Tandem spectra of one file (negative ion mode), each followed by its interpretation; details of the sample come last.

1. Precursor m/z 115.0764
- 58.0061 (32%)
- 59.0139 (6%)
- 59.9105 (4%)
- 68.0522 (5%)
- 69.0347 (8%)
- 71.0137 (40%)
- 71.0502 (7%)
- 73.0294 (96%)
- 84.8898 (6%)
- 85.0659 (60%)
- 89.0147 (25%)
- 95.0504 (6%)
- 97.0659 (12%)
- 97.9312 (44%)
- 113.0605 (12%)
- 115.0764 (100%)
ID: Likely formula C6H12O2 ([M-H]-, ion C6H11O2-). CE 27.5.
Possible structures for C6H12O2 [M-H]- (probability): 0.24 1-hydroxy-4-methylpentan-2-one, CC(C)CC(=O)CO; 0.07 1-(hydroxymethyl)-3-methylcyclobutan-1-ol, CC1CC(O)(CO)C1; 0.04 2,2,3-trimethylcyclopropane-1,1-diol, CC1C(C)(C)C1(O)O; 0.04 1-(hydroxymethyl)-2,2-dimethylcyclopropan-1-ol, CC1(C)CC1(O)CO; 0.61 something else

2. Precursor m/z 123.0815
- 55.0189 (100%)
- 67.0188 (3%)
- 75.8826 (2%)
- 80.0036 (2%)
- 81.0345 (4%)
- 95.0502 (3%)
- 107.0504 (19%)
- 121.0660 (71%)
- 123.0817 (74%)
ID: Likely formula C8H12O ([M-H]-, ion C8H11O-). CE 27.5.
Possible structures for C8H12O [M-H]- (probability): 0.12 3,6-dimethylcyclohexa-1,3-dien-1-ol, CC1=CCC(C)C(O)=C1; 0.12 4,6-dimethylcyclohexa-1,3-dien-1-ol, CC1=CC=C(O)C(C)C1; 0.07 2,6-dimethylcyclohexa-1,3-dien-1-ol, CC1=C(O)C(C)CC=C1; 0.69 something else

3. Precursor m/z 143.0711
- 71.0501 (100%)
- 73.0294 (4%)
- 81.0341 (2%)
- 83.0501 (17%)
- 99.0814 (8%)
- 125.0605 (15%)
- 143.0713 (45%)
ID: Composition C7H11O3-; not identified further. CE 27.5.

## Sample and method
Source given for the study: Illicium henryi
Acquired on: Q Exactive
Study: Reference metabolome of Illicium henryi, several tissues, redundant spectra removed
